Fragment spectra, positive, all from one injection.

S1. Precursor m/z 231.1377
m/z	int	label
95.0857	999	C7H11+ (C8H8O2 lost)
231.1391	956	C15H19O2+ precursor
136.0756	529
93.0703	528	C7H9+ (C8H10O2 lost)
105.0698	466	C8H9+ (C7H10O2 lost)
135.0679	463
96.0445	444
107.0856	401	C8H11+ (C7H8O2 lost)
119.0859	376	C9H11+ (C6H8O2 lost)
81.0702	366	C6H9+ (C9H10O2 lost)
200.1072	356
139.0755	303	C8H11O2+ (C7H8 lost)
91.0546	297	C7H7+ (C8H12O2 lost)
176.1066	256
185.1326	255	C14H17+ (CH2O2 lost)
143.0853	254	C11H11+ (C4H8O2 lost)
131.0847	233	C10H11+ (C5H8O2 lost)
157.1004	232	C12H13+ (C3H6O2 lost)
109.0649	224	C7H9O+ (C8H10O lost)
133.1012	220	C10H13+ (C5H6O2 lost)
145.1009	214	C11H13+ (C4H6O2 lost)
203.1436	205	C14H19O+ (CO lost)
137.0599	201	C8H9O2+ (C7H10 lost)
124.0752	197
121.1014	194
174.0909	188
81.0332	179	C5H5O+ (C10H14O lost)
79.0546	174	C6H7+ (C9H12O2 lost)
Call: Ion formula C15H19O2+; adduct and structure open. Confidence 0.98. Retention 8.1 min.

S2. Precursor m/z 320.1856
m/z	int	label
320.1855	999	C18H26NO4+ precursor
288.1593	312	C17H22NO3+ (CH4O lost)
274.1802	256	C17H24NO2+ (CH2O2 lost)
286.1436	214	C17H20NO3+ (CH6O lost)
202.1351	190	C14H18O+•
242.1539	114	C16H20NO+ (C2H6O3 lost)
318.1697	114
185.1326	85	C14H17+ (C4H9NO4 lost)
183.1167	72	C14H15+ (C4H11NO4 lost)
302.1753	63	C18H24NO3+ (H2O lost)
159.1167	63	C12H15+ (C6H11NO4 lost)
184.0608	59	C8H10NO4+ (C10H16 lost)
121.1007	58
211.1113	48	C15H15O+ (C3H11NO3 lost)
245.1544	46	C16H21O2+ (C2H5NO2 lost)
143.0854	44	C11H11+ (C7H15NO4 lost)
275.1842	43
244.1693	40	C16H22NO+ (C2H4O3 lost)
287.1471	38
152.0704	37	C8H10NO2+ (C10H16O2 lost)
289.1628	37
145.1014	36	C11H13+ (C7H13NO4 lost)
105.0701	32	C8H9+
119.0857	32	C9H11+
171.1162	32	C13H15+ (C5H11NO4 lost)
213.1269	32	C15H17O+ (C3H9NO3 lost)
187.1482	31	C14H19+ (C4H7NO4 lost)
203.1398	30
Call: Ion formula C18H26NO4+; adduct and structure open. Confidence 1.00. Retention 8.1 min.

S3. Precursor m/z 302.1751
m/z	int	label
258.1857	999	C17H24NO+ (CO2 lost)
302.1750	905	C18H24NO3+ precursor
242.1536	708	C16H20NO+ (C2H4O2 lost)
258.1494	370	C16H20NO2+ (C2H4O lost)
300.2016	322
210.0765	257
284.1649	228	C18H22NO2+ (H2O lost)
300.1597	151
182.0811	142	C9H12NO3+ (C9H12 lost)
173.1325	131	C13H17+ (C5H7NO3 lost)
243.1582	124
107.0860	120	C8H11+ (C10H13NO3 lost)
159.1169	117	C12H15+ (C6H9NO3 lost)
230.1892	114
122.0604	111	C7H8NO+ (C11H16O2 lost)
94.0659	99	C6H8N+
121.1018	81
171.1169	80	C13H15+ (C5H9NO3 lost)
230.1542	80	C15H20NO+ (C3H4O2 lost)
136.0758	78	C8H10NO+ (C10H14O2 lost)
119.0861	77	C9H11+ (C9H13NO3 lost)
276.1608	76
93.0709	75
105.0706	74	C8H9+ (C10H15NO3 lost)
214.1588	73	C15H20N+ (C3H4O3 lost)
286.1797	72
201.1272	72	C14H17O+ (C4H7NO2 lost)
95.0854	71	C7H11+
Call: Ion formula probably C18H24NO3+. Confidence 0.82. Retention 8.1 min.

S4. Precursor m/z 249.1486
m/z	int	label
231.1380	999	C15H19O2+ (H2O lost)
139.0755	271	C8H11O2+ (C7H10O lost)
185.1329	171	C14H17+ (CH2O2 + H2O lost)
203.1430	165	C14H19O+ (CH2O2 lost)
232.1414	158
105.0704	148	C8H9+ (C7H12O3 lost)
119.0859	135	C9H11+ (C6H10O3 lost)
161.1325	133	C12H17+ (C3H4O3 lost)
171.1159	125	C13H15+ (C2H6O3 lost)
93.0700	119	C7H9+ (C8H12O3 lost)
145.1007	104	C11H13+ (C4H8O3 lost)
249.1487	103	C15H21O3+ precursor
107.0859	92	C8H11+ (C7H10O3 lost)
81.0705	85	C6H9+ (C9H12O3 lost)
111.0805	81	C7H11O+ (C8H10O2 lost)
189.1279	80	C13H17O+ (C2H4O2 lost)
131.0855	78	C10H11+ (C5H10O3 lost)
109.0654	72	C7H9O+ (C8H12O2 lost)
187.1490	70	C14H19+ (CH2O3 lost)
137.0595	70	C8H9O2+ (C7H12O lost)
143.0868	70
159.1163	69	C12H15+ (C3H6O3 lost)
213.1270	60	C15H17O+ (2 H2O lost)
157.1000	58
91.0546	58	C7H7+ (C8H14O3 lost)
121.1019	55
95.0492	47	C6H7O+ (C9H14O2 lost)
156.0930	46
Call: Ion formula C15H21O3+; adduct and structure open. Confidence 1.00. Retention 8.1 min.

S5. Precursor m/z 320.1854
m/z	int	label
320.1856	999	C18H26NO4+ precursor
288.1593	774	C17H22NO3+ (CH4O lost)
286.1436	350	C17H20NO3+ (CH6O lost)
274.1801	271	C17H24NO2+ (CH2O2 lost)
242.1538	240	C16H20NO+ (C2H6O3 lost)
202.1345	197	C14H18O+•
302.1753	184	C18H24NO3+ (H2O lost)
318.1703	174
185.1322	123	C14H17+ (C4H9NO4 lost)
289.1628	120
183.1168	98	C14H15+ (C4H11NO4 lost)
121.1012	90
244.1694	77	C16H22NO+ (C2H4O3 lost)
159.1171	75	C12H15+ (C6H11NO4 lost)
211.1114	71	C15H15O+ (C3H11NO3 lost)
143.0855	66	C11H11+ (C7H15NO4 lost)
287.1469	66
187.1478	65	C14H19+ (C4H7NO4 lost)
105.0699	62	C8H9+
231.1381	58	C15H19O2+ (C3H7NO2 lost)
145.1013	55	C11H13+ (C7H13NO4 lost)
93.0701	55	C7H9+
184.0601	55	C8H10NO4+ (C10H16 lost)
157.1008	52	C12H13+ (C6H13NO4 lost)
213.1274	49	C15H17O+ (C3H9NO3 lost)
131.0852	49	C10H11+ (C8H15NO4 lost)
119.0855	49	C9H11+
203.1406	47
Call: Ion formula C18H26NO4+; adduct and structure open. Confidence 1.00. Retention 8.0 min.

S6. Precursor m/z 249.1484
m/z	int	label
231.1378	999	C15H19O2+ (H2O lost)
139.0755	250	C8H11O2+ (C7H10O lost)
109.0650	154	C7H9O+ (C8H12O2 lost)
232.1415	151
93.0703	146	C7H9+ (C8H12O3 lost)
203.1431	130	C14H19O+ (CH2O2 lost)
119.0862	90	C9H11+ (C6H10O3 lost)
105.0704	89	C8H9+ (C7H12O3 lost)
111.0807	82	C7H11O+ (C8H10O2 lost)
185.1323	80	C14H17+ (CH2O2 + H2O lost)
81.0702	77	C6H9+ (C9H12O3 lost)
137.0596	76	C8H9O2+ (C7H12O lost)
107.0856	72	C8H11+ (C7H10O3 lost)
187.1478	70	C14H19+ (CH2O3 lost)
91.0546	68	C7H7+ (C8H14O3 lost)
145.1011	66	C11H13+ (C4H8O3 lost)
161.1328	64	C12H17+ (C3H4O3 lost)
143.0855	57	C11H11+ (C4H10O3 lost)
249.1487	57	C15H21O3+ precursor
95.0493	51	C6H7O+ (C9H14O2 lost)
131.0855	48	C10H11+ (C5H10O3 lost)
133.1012	46	C10H13+ (C5H8O3 lost)
213.1278	39
171.1160	38
79.0548	38
175.1480	35
159.1165	35
189.1282	35
Call: Ion formula C15H21O3+; adduct and structure open. Confidence 1.00. Retention 8.1 min.

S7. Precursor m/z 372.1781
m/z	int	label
312.1569	999	C17H23NNaO3+ (C2H4O2 lost)
313.1602	165
372.1788	122	C19H27NNaO5+ precursor
338.1862	66
231.1376	36
Call: Ion formula C19H27NNaO5+; adduct and structure open. This ion alone may not settle the call. Confidence 0.92. Retention 8.1 min.

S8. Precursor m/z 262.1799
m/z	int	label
262.1800	999	C16H24NO2+ precursor
231.1378	953	C15H19O2+ (CH5N lost)
121.1013	468
203.1431	303	C14H19O+ (C2H5NO lost)
119.0859	140	C9H11+ (C7H13NO2 lost)
93.0701	130	C7H9+ (C9H15NO2 lost)
232.1417	125
145.1014	116	C11H13+ (C5H11NO2 lost)
189.1269	115	C13H17O+ (C3H7NO lost)
137.1321	102	C10H17+ (C6H7NO2 lost)
159.1167	93	C12H15+ (C4H9NO2 lost)
105.0701	89	C8H9+ (C8H15NO2 lost)
185.1319	81	C14H17+ (C2H7NO2 lost)
161.1320	77	C12H17+ (C4H7NO2 lost)
126.0553	73	C6H8NO2+ (C10H16 lost)
157.1010	66	C12H13+ (C4H11NO2 lost)
213.1275	57	C15H17O+ (CH7NO lost)
143.0858	54	C11H11+ (C5H13NO2 lost)
122.1045	53
81.0705	52	C6H9+ (C10H15NO2 lost)
131.0859	47	C10H11+ (C6H13NO2 lost)
95.0858	45	C7H11+ (C9H13NO2 lost)
171.1170	44	C13H15+ (C3H9NO2 lost)
91.0547	44	C7H7+ (C9H17NO2 lost)
204.1464	43
107.0853	43	C8H11+ (C8H13NO2 lost)
172.1248	42
187.1486	39	C14H19+ (C2H5NO2 lost)
Call: Ion formula C16H24NO2+; adduct and structure open. Confidence 0.99. Retention 8.0 min.

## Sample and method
Sample origin: Dysidea (sponge)
Setting: Solomon Islands
Material: frozen sponge tissue
Method: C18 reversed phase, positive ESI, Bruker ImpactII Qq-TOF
Extract: dichloromethane-methanol (1:1)
Project: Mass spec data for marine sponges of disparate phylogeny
